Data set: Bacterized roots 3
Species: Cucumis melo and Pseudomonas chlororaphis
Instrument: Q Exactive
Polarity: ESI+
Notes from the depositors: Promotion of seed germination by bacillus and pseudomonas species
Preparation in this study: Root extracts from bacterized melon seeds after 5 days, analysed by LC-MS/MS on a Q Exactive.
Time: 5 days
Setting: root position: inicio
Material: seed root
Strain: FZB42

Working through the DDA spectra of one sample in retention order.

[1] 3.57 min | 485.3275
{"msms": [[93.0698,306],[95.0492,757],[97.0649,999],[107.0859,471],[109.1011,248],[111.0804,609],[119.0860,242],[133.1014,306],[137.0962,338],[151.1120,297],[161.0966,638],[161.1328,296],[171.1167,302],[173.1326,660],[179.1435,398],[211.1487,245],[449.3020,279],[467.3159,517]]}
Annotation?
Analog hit: 3-Epi-Isocucurbitacin D | CC(C)(O)C=CC(=O)C(C)(O)C1C(O)CC2(C)C3CC=C4C(CC(=O)C(O)C4(C)C)C3(C)C(=O)CC12C | [M+H-H2O]+ | delta -13.9793 | +H2 -O. 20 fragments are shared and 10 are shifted. That gives C30H45O5+. The link is tentative.
Fragment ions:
  93.0698 C7H9+
  95.0492 C6H7O+
  97.0649 C6H9O+
  107.0859 C8H11+
  109.1011 C8H13+
  111.0804 C7H11O+
  119.0860 C9H11+
  133.1014 C10H13+
  137.0962 C9H13O+
  151.1120 C10H15O+
  161.0966 C11H13O+
  161.1328 C12H17+
  171.1167 C13H15+
  173.1326 C13H17+
  467.3159 C30H43O4+ (loss of H2O)

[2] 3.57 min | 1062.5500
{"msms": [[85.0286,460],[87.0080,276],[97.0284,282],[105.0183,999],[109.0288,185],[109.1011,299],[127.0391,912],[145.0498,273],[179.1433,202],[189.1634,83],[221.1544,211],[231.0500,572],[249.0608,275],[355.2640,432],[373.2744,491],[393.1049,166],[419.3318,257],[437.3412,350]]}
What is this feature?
Likely formula C51H80O22 ([M+NH4]+, ion C51H84NO22+). Class: Prenol lipids. Estimated probability 0.97.
Fragment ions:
  85.0286 C4H5O2+
  87.0080 C3H3O3+
  97.0284 C5H5O2+
  105.0183 C3H5O4+
  109.0288 C6H5O2+
  109.1011 C8H13+
  127.0391 C6H7O3+
  145.0498 C6H9O4+
  179.1433 C12H19O+
  189.1634 C14H21+
  221.1544 C14H21O2+
  231.0500 C9H11O7+
  249.0608 C9H13O8+
  355.2640 C24H35O2+
  373.2744 C24H37O3+
  419.3318 C30H43O+
  437.3412 C30H45O2+

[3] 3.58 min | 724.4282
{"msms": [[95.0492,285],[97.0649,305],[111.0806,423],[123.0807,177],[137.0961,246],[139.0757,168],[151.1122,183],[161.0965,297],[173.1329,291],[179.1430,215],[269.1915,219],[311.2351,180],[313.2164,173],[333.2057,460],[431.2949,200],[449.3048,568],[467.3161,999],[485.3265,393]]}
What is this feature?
Likely formula C38H58O12 ([M+NH4]+, ion C38H62NO12+). Class: Steroids and steroid derivatives. Estimated probability 1.00.
Fragment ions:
  95.0492 C6H7O+
  97.0649 C6H9O+
  111.0806 C7H11O+
  123.0807 C8H11O+
  137.0961 C9H13O+
  139.0757 C8H11O2+
  151.1122 C10H15O+
  161.0965 C11H13O+
  173.1329 C13H17+
  179.1430 C12H19O+
  269.1915 C19H25O+
  313.2164 C21H29O2+
  333.2057 C20H29O4+
  467.3161 C30H43O4+
  485.3265 C30H45O5+
Chance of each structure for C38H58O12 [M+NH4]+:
  CC(=O)OC(C)(C)C=CC(=O)C(C)(O)C1CCC2(C)C3CC=C4C(CC(OC5OC(CO)C(O)C(O)C5O)C(O)C4(C)C)C3(C)C(=O)CC12C (7%)
  CC(=O)OC(C)(C)C=CC(=O)C(C)(O)C1C(O)CC2(C)C3CC=C4C(CC(OC5OC(CO)C(O)C(O)C5O)C(=O)C4(C)C)C3(C)CCC12C (in silico) (4%)
  CC(=O)OC(C)(C)C=CC(=O)C(C)(O)C1C(O)CC2(C)C3CC=C4C(CCC(OC5OC(CO)C(O)C(O)C5O)C4(C)C)C3(C)C(=O)CC12C (in silico) (3%)
  other (86%)

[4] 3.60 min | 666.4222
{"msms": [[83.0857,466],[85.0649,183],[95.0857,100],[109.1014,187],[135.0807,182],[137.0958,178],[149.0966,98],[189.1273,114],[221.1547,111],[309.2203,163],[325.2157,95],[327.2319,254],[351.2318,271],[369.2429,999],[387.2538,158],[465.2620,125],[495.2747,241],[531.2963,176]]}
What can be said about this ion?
Likely formula C36H56O10 ([M+NH4]+, ion C36H60NO10+). Class: Steroids and steroid derivatives. Estimated probability 0.99.
Fragment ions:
  83.0857 C6H11+
  85.0649 C5H9O+
  95.0857 C7H11+
  109.1014 C8H13+
  135.0807 C9H11O+
  137.0958 C9H13O+
  149.0966 C10H13O+
  189.1273 C13H17O+
  221.1547 C14H21O2+
  309.2203 C22H29O+
  325.2157 C22H29O2+
  327.2319 C22H31O2+
  351.2318 C24H31O2+
  369.2429 C24H33O3+
  387.2538 C24H35O4+

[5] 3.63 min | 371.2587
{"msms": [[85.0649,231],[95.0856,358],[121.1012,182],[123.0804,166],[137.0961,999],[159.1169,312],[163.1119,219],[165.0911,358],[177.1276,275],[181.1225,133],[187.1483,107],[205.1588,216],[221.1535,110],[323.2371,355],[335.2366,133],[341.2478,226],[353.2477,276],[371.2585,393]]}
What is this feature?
The ion is C24H35O3+. Class: Steroids and steroid derivatives. Estimated probability 1.00.
Fragment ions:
  85.0649 C5H9O+
  95.0856 C7H11+
  123.0804 C8H11O+
  137.0961 C9H13O+
  159.1169 C12H15+
  163.1119 C11H15O+
  165.0911 C10H13O2+
  177.1276 C12H17O+
  181.1225 C11H17O2+
  187.1483 C14H19+
  205.1588 C14H21O+
  221.1535 C14H21O2+
  323.2371 C23H31O+ (loss of CH4O2)
  335.2366 C24H31O+ (loss of 2 H2O)
  341.2478 C23H33O2+ (loss of CH2O)
  353.2477 C24H33O2+ (loss of H2O)
  371.2585 C24H35O3+ (precursor)

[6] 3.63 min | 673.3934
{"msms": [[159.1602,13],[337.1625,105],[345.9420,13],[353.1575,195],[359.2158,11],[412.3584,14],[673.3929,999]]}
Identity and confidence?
Likely formula C36H58O10 ([M+Na]+, ion C36H58NaO10+). Class: Steroids and steroid derivatives. Estimated probability 0.96.
Fragment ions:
  337.1625 C16H26NaO6+
  353.1575 C16H26NaO7+
  673.3929 C36H58NaO10+ (precursor)

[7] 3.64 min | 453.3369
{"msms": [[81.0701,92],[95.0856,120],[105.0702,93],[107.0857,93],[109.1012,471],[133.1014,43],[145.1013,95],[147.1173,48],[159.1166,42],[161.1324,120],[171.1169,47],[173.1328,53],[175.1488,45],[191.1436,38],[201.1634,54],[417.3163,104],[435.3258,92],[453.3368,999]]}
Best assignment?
The ion is C30H45O3+. Estimated probability 1.00.
Fragment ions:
  81.0701 C6H9+
  95.0856 C7H11+
  105.0702 C8H9+
  107.0857 C8H11+
  109.1012 C8H13+
  133.1014 C10H13+
  145.1013 C11H13+
  147.1173 C11H15+
  159.1166 C12H15+
  161.1324 C12H17+
  171.1169 C13H15+
  173.1328 C13H17+
  175.1488 C13H19+
  191.1436 C13H19O+
  201.1634 C15H21+
  417.3163 C30H41O+ (loss of 2 H2O)
  435.3258 C30H43O2+ (loss of H2O)
  453.3368 C30H45O3+ (precursor)

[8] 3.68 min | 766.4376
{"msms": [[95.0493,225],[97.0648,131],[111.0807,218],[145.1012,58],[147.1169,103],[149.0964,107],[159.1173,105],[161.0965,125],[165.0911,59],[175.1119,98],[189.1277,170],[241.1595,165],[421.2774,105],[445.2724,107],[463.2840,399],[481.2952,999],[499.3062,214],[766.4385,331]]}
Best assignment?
Level 3: related to the [M+NH4]+ ion of Cucurbitacin B 2-O-beta-D-glucoside, CC(=O)OC(C)(C)C=CC(=O)C(C)(O)C1C(O)CC2(C)C3CC=C4C(CC(OC5OC(CO)C(O)C(O)C5O)C(=O)C4(C)C)C3(C)C(=O)CC12C, with +C2H4 (+28.0313 Da). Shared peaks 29, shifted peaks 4. Likely C40H60O13, observed as [M+NH4]+. The link is tentative.
Fragment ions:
  95.0493 C6H7O+
  97.0648 C6H9O+
  111.0807 C7H11O+
  145.1012 C11H13+
  147.1169 C11H15+
  149.0964 C10H13O+
  159.1173 C12H15+
  161.0965 C11H13O+
  175.1119 C12H15O+
  189.1277 C13H17O+
  241.1595 C17H21O+
  421.2774 C31H35N+•
  481.2952 C30H41O5+
  499.3062 C30H43O6+
  766.4385 C40H64NO13+ (precursor)
